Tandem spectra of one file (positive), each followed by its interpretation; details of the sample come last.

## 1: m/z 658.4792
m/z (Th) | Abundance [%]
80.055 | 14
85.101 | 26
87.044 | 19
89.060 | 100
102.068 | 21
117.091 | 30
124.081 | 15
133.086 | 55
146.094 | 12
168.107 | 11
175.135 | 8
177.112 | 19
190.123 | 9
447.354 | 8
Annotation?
C32H68NO12+; most likely C32H64O12 as [M+NH4]+. No structure assigned. Class: Carboxylic acids and derivatives. Estimated probability 0.91. It comes off at 5.5 min.
Chance of each structure for C32H64O12 [M+NH4]+: CCCCCCCCCCCC(=O)OCCOCCOCCOCCOCCOCCOCCOCCOCCOCCO, p=0.06 | CCCCCCCCCCOCCOCCOCCOCCOCCOCCOCCOCCOCCOCCOC(C)=O, p=0.05 | CCCCCCCCCCCCOCCOCCOCCOCCOCCOCCOCCOCCOCCOCC(=O)O, p=0.04 | CCCCCCCCCCCOCCOCCOCCOCCOCCOCCOCCOCCOCCOCCC(=O)O (in silico), p=0.03 | not listed, p=0.82
Assigned peaks: 85.101 C6H13+ | 87.044 C4H7O2+ | 89.060 C4H9O2+ | 117.091 C6H13O2+ | 133.086 C6H13O3+ | 177.112 C8H17O4+ | 190.123 C12H16NO+

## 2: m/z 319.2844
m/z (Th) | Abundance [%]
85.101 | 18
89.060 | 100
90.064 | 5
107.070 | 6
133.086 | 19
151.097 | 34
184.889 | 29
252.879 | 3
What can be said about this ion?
Formula C18H38O4, ion [M+H]+. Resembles Triethylene Glycol Monododecyl Ether (CCCCCCCCCCCCOCCOCCOCCO) but not peak for peak; possibly an isomer. The spectrum does not place double bonds or branches. It comes off at 5.5 min.
Assigned peaks: 85.101 C6H13+ | 107.070 C4H11O3+ | 151.097 C6H15O4+

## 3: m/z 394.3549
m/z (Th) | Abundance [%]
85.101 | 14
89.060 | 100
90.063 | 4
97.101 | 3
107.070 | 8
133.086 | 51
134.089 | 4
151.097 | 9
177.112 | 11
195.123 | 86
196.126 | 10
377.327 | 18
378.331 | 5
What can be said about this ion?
C21H48NO5+; most likely C21H44O5 as [M+NH4]+. No structure assigned. Estimated probability 0.97. It comes off at 5.6 min.
Chance of each structure for C21H44O5 [M+NH4]+: 2-[2-[2-(2-tridecoxyethoxy)ethoxy]ethoxy]ethanol, CCCCCCCCCCCCCOCCOCCOCCOCCO, p=0.30 | 2-[2-[2-[2-(11-methyldodecoxy)ethoxy]ethoxy]ethoxy]ethanol, CC(C)CCCCCCCCCCOCCOCCOCCOCCO, p=0.05 | not listed, p=0.65
Assigned peaks: 85.101 C6H13+ | 107.070 C4H11O3+ | 151.097 C6H15O4+ | 195.123 C8H19O5+ | 377.327 C21H45O5+ loss of NH3

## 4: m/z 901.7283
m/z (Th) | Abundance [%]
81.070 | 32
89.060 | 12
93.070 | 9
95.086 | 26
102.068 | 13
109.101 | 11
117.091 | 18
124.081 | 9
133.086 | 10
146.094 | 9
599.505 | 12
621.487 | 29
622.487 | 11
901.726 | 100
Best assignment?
Ion formula probably C57H98NaO6+. It comes off at 5.6 min.
Assigned peaks: 81.070 C6H9+ | 93.070 C7H9+ | 95.086 C7H11+ | 109.101 C8H13+ | 117.091 C6H13O2+ | 599.505 C39H67O4+ | 901.726 C57H98NaO6+ precursor

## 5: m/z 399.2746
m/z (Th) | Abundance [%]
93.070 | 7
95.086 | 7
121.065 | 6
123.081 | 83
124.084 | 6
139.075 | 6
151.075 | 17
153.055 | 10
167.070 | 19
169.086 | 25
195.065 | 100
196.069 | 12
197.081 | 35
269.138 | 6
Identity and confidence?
C22H39O6+; most likely C22H38O6 as [M+H]+. No structure assigned. Estimated probability 0.91. It comes off at 5.7 min.
Assigned peaks: 93.070 C7H9+ | 95.086 C7H11+ | 121.065 C8H9O+ | 123.081 C8H11O+ | 139.075 C8H11O2+ | 151.075 C9H11O2+ | 153.055 C8H9O3+ | 167.070 C9H11O3+ | 169.086 C9H13O3+ | 195.065 C10H11O4+ | 197.081 C10H13O4+ | 269.138 C14H21O5+

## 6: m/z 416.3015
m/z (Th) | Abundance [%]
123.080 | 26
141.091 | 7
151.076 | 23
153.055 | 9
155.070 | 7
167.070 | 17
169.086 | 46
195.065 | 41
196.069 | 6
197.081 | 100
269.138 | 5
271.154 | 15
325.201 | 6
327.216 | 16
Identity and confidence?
C22H42NO6+; most likely C22H38O6 as [M+NH4]+. No structure assigned. Estimated probability 0.96. It comes off at 5.7 min.
Assigned peaks: 123.080 C8H11O+ | 141.091 C8H13O2+ | 151.076 C9H11O2+ | 153.055 C8H9O3+ | 155.070 C8H11O3+ | 167.070 C9H11O3+ | 169.086 C9H13O3+ | 195.065 C10H11O4+ | 197.081 C10H13O4+ | 271.154 C14H23O5+ | 327.216 C18H31O5+ loss of C4H11NO

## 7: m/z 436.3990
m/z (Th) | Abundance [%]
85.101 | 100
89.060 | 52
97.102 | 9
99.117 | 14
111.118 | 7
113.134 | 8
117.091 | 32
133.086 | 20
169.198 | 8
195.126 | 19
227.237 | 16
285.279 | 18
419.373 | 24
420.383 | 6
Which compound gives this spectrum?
C24H54NO5+; most likely C24H50O5 as [M+NH4]+. No structure assigned. Class: Organooxygen compounds. Estimated probability 0.98. It comes off at 6.0 min.
Chance of each structure for C24H50O5 [M+NH4]+: 2-[2-[2-(2-hexadecoxyethoxy)ethoxy]ethoxy]ethanol, CCCCCCCCCCCCCCCCOCCOCCOCCOCCO, p=0.43 | CCCCCCCCCCCCOCC(C)OCC(C)OCC(C)OCC(C)O, p=0.08 | CCCCCCCCCCCCCCCOCC(C)OCCOCCOCCO (in silico), p=0.03 | not listed, p=0.46
Assigned peaks: 85.101 C6H13+ | 97.102 C7H13+ | 99.117 C7H15+ | 117.091 C6H13O2+ | 227.237 C15H31O+ | 419.373 C24H51O5+ loss of NH3

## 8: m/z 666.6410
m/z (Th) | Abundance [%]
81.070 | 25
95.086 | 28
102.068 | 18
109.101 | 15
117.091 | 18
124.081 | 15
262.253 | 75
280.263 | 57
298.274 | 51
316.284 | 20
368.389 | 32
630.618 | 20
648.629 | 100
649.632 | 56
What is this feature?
Composition C42H84NO4+; not identified further. Class: Sphingolipids. Estimated probability 1.00. It comes off at 6.0 min.
Assigned peaks: 81.070 C6H9+ | 95.086 C7H11+ | 109.101 C8H13+ | 117.091 C6H13O2+ | 262.253 C18H32N+ | 280.263 C18H34NO+ | 298.274 C18H36NO2+ | 316.284 C18H38NO3+ | 368.389 C24H50NO+ | 630.618 C42H80NO2+ loss of 2 H2O | 648.629 C42H82NO3+ loss of H2O

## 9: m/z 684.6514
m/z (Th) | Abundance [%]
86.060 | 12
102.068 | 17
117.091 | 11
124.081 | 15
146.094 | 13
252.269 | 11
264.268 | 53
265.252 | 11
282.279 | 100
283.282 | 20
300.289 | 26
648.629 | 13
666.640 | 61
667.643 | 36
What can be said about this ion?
Composition C42H86NO5+; not identified further. Estimated probability 0.99. It comes off at 6.6 min.
Assigned peaks: 86.060 C4H8NO+ | 117.091 C6H13O2+ | 252.269 C17H34N+ | 264.268 C18H34N+ | 265.252 C18H33O+ | 282.279 C18H36NO+ | 300.289 C18H38NO2+ | 648.629 C42H82NO3+ loss of 2 H2O | 666.640 C42H84NO4+ loss of H2O

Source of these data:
Source: Zea mays with Bacillus subtilis
MS platform: Q-Exactive
Preparation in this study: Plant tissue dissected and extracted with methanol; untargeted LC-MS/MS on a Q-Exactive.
Extract: methanol
Material: corn plant tissue
Treatment: Bacillus subtilis inoculation
Title: Corn-Bacillus Interaction V
